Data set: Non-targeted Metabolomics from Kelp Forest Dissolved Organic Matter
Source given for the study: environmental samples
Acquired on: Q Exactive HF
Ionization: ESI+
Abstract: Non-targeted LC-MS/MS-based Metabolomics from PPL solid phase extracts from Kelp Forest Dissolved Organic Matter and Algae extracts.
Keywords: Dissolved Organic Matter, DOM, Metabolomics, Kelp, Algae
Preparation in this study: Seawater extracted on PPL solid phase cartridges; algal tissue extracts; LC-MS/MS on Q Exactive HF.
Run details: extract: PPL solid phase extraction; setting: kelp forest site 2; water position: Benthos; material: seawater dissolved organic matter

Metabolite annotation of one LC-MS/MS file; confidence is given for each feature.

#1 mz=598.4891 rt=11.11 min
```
57.0706 (269) (C4H9+)
69.0708 (37)
71.0862 (240) (C5H11+)
73.0655 (91) (C4H9O+)
74.0970 (252)
85.1015 (223) (C6H13+)
87.0443 (55) (C4H7O2+)
89.0603 (1000)
107.0707 (36)
117.0907 (55) (C6H13O2+)
130.0861 (48)
133.0859 (361)
177.1117 (67)
250.2825 (33)
294.6974 (38)
570.2981 (39)
```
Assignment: Ion formula C31H68NO9+; adduct and structure open. Likely class: Organooxygen compounds. Confidence 1.00.

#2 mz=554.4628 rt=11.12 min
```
57.0706 (273) (C4H9+)
71.0862 (241) (C5H11+)
73.0654 (68) (C4H9O+)
74.0971 (211)
83.0858 (35)
84.1206 (29)
85.1018 (205) (C6H13+)
87.0446 (33)
89.0602 (1000)
97.1015 (34)
99.8609 (37)
118.9262 (32)
119.9542 (31)
133.0862 (353)
177.1119 (71)
217.2622 (201)
303.3163 (58)
448.7245 (31)
```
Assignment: Ion formula C29H64NO8+; adduct and structure open. Likely class: Organooxygen compounds. Confidence 1.00.

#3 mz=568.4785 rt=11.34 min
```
55.0549 (17)
57.0706 (311) (C4H9+)
69.0706 (38)
71.0861 (318) (C5H11+)
73.0655 (74) (C4H9O+)
74.0970 (221)
83.0861 (51) (C6H11+)
85.1017 (197) (C6H13+)
87.0447 (37)
89.0602 (1000)
90.0555 (39)
97.1016 (57) (C7H13+)
99.1173 (28)
111.1171 (28)
117.0914 (40)
130.0871 (30)
133.0860 (354)
177.1118 (70)
```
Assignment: Ion formula C30H66NO8+; adduct and structure open. Likely class: Organooxygen compounds. Confidence 1.00.

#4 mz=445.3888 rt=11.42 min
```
52.0027 (64)
55.0550 (112) (C4H7+)
57.0706 (202) (C4H9+)
67.0547 (70) (C5H7+)
69.0704 (298) (C5H9+)
71.0863 (82) (C5H11+)
74.0971 (448)
81.0704 (76) (C6H9+)
83.0859 (237) (C6H11+)
89.0602 (1000)
95.0856 (108) (C7H11+)
97.1014 (179) (C7H13+)
103.9016 (63)
133.0860 (200)
195.1234 (57) (C8H19O5+)
```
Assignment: Ion C26H53O5+, likely [M+H]+ of C26H52O5; structure open. Likely class: Organooxygen compounds. Confidence 0.93.
Ranked candidates for C26H52O5 [M+H]+: 2-[2-[2-(2-octadec-9-enoxyethoxy)ethoxy]ethoxy]ethanol, CCCCCCCCC=CCCCCCCCCOCCOCCOCCOCCO: 45% | none of these: 55%

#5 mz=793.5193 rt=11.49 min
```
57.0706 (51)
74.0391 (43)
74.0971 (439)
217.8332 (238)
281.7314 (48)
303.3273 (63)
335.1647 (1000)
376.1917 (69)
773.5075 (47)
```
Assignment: Unknown.

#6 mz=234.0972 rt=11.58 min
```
73.0290 (1000) (C3H5O2+ (loss of C6H11NO4))
73.9830 (17)
81.9911 (17)
97.9839 (17)
104.1175 (20)
116.0710 (39)
188.0915 (254) (C8H14NO4+ (loss of CH2O2))
205.2224 (19)
216.9117 (124)
234.0965 (43) (C9H16NO6+ precursor)
```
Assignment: Ion formula C9H16NO6+; adduct and structure open. Likely class: Carboxylic acids and derivatives. Confidence 0.99.
Ranked candidates for C9H15NO6 [M+H]+: 2-[bis(2-formyloxyethyl)amino]ethyl formate, O=COCCN(CCOC=O)CCOC=O: 42% | 3-[bis(2-formyloxyethyl)amino]propanoic acid, O=COCCN(CCOC=O)CCC(=O)O: 5% | 3-[bis(2-carboxyethyl)amino]propanoic acid, O=C(O)CCN(CCC(=O)O)CCC(=O)O: 4% | none of these: 49%

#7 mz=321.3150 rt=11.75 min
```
55.0549 (374) (C4H7+)
57.0705 (285) (C4H9+)
67.0549 (320) (C5H7+)
69.0705 (1000) (C5H9+)
71.0862 (294) (C5H11+)
81.0705 (630) (C6H9+)
83.0861 (953) (C6H11+)
85.1017 (178) (C6H13+)
95.0860 (693) (C7H11+)
97.1016 (662) (C7H13+)
107.0860 (162) (C8H11+)
109.1018 (407) (C8H13+)
111.1171 (338) (C8H15+)
121.1013 (223) (C9H13+)
123.1167 (232) (C9H15+ (loss of C13H26O))
135.1172 (290) (C10H15+ (loss of C12H26O))
303.3053 (267) (C22H39+ (loss of H2O))
321.3154 (670) (C22H41O+ precursor)
```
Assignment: Ion formula C22H41O+; adduct and structure open. Likely class: Fatty Acyls. Confidence 1.00.

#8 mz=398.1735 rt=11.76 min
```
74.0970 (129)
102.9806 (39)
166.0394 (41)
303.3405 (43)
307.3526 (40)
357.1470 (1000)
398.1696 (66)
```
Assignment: Not annotated.

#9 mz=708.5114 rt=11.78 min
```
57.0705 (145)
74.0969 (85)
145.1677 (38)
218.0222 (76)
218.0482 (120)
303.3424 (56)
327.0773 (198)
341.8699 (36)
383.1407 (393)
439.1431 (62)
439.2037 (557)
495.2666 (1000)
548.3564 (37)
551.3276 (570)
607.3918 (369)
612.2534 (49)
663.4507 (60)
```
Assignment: Unassigned.

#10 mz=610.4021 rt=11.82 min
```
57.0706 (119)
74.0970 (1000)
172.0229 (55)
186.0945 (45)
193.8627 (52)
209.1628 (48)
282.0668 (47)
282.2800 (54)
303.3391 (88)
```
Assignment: No confident match or formula.

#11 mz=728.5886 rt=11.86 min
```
57.0706 (294) (C4H9+)
71.0860 (279) (C5H11+)
73.0654 (115) (C4H9O+)
74.0970 (226)
83.0860 (86) (C6H11+)
85.1019 (271) (C6H13+)
87.0447 (101) (C4H7O2+)
89.0603 (1000)
97.1015 (84) (C7H13+)
99.1175 (54) (C7H15+)
133.0863 (425)
177.1122 (108)
220.0101 (160)
238.0466 (60)
313.1189 (63)
357.1486 (97)
400.7135 (55)
599.2486 (79)
```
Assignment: Ion formula C38H82NO11+; adduct and structure open. Likely class: Organooxygen compounds. Confidence 0.94.

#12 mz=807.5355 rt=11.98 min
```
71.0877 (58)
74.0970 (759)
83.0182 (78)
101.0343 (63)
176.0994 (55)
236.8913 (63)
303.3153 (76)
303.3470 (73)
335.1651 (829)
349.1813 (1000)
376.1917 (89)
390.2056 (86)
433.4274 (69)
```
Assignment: No annotation.

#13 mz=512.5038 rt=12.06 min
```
57.0706 (123) (C4H9+)
70.0659 (88) (C4H8N+)
71.0861 (69) (C5H11+)
74.0970 (58) (C4H12N+)
76.0400 (85) (C2H6NO2+)
81.0707 (60) (C6H9+)
88.0761 (214) (C4H10NO+)
89.0602 (136)
95.0859 (63) (C7H11+)
102.0917 (154) (C5H12NO+)
133.0858 (76)
135.1165 (35)
228.2303 (75)
256.2638 (1000) (C16H34NO+)
274.2740 (52) (C16H36NO2+)
283.2630 (928) (C18H35O2+)
311.2953 (55) (C20H39O2+)
512.5047 (689) (C32H66NO3+ precursor)
```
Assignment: Ion formula C32H66NO3+; adduct and structure open. Confidence 0.99.

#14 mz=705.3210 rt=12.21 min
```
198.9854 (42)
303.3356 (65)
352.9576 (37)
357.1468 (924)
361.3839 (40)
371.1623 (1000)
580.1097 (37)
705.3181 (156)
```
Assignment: Not annotated.

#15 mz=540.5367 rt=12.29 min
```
57.0707 (166) (C4H9+)
70.0659 (100) (C4H8N+)
71.0862 (132) (C5H11+)
76.0404 (60) (C2H6NO2+)
88.0764 (301) (C4H10NO+)
89.0604 (295)
102.0917 (126) (C5H12NO+)
133.0865 (116)
137.9191 (55)
235.7304 (64)
256.2635 (858) (C16H34NO+)
283.2632 (414) (C18H35O2+)
284.2944 (483)
292.0362 (72)
311.2945 (837) (C20H39O2+)
540.5352 (1000) (C34H70NO3+ precursor)
```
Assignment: Ion formula C34H70NO3+; adduct and structure open. Confidence 0.99.

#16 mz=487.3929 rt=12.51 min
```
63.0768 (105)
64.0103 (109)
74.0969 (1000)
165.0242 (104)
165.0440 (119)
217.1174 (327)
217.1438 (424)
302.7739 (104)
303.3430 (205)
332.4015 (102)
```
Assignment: No confident match or formula.

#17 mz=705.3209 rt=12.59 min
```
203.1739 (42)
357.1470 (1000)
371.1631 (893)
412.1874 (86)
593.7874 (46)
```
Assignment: Unknown.

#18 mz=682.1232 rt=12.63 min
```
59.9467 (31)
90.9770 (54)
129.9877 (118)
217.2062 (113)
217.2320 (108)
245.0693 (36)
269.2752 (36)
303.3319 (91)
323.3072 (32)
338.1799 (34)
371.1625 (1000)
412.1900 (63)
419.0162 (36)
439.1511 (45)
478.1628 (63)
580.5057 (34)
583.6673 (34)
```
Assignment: Unknown.

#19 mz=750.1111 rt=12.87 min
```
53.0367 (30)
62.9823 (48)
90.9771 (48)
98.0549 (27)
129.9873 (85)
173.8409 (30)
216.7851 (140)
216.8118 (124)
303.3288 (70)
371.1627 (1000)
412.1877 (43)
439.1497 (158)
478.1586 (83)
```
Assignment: Not annotated.

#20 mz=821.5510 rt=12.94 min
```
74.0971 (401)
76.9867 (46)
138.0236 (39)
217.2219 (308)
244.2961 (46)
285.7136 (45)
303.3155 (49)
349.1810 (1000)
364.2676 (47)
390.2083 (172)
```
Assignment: No confident match or formula.

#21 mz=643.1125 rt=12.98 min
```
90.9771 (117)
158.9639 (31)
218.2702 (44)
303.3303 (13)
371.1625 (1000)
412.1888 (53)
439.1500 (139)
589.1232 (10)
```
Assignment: Unknown.

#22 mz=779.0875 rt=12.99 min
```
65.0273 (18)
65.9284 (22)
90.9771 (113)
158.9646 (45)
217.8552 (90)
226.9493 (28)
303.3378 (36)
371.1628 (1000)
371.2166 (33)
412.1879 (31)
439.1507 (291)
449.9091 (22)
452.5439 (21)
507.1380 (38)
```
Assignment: No confident match or formula.

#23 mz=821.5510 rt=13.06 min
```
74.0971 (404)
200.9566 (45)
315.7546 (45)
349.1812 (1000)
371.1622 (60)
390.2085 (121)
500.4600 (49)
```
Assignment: Unassigned.

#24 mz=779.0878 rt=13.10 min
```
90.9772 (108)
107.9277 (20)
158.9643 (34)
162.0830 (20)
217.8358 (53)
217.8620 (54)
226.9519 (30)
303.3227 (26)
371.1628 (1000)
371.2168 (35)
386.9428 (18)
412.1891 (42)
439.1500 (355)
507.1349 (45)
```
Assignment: No confident match or formula.

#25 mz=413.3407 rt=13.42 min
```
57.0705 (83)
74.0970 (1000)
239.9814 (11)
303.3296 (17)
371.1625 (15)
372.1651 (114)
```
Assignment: Not annotated.

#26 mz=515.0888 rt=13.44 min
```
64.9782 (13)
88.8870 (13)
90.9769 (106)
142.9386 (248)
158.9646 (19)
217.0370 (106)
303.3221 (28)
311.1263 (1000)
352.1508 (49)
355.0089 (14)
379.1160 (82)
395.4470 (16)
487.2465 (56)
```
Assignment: Unknown.

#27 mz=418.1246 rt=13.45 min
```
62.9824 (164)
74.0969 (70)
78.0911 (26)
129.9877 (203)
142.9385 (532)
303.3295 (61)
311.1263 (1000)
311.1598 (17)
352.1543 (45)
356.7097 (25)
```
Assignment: Unknown.

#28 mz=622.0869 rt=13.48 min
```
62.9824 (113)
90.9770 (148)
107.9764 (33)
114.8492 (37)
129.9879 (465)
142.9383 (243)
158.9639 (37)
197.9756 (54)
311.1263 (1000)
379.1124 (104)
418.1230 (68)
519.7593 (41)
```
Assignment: No annotation.

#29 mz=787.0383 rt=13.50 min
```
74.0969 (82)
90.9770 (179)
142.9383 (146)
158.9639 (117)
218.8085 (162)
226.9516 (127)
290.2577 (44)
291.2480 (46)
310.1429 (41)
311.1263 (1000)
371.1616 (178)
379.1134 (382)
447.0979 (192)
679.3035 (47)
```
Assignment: Unknown.
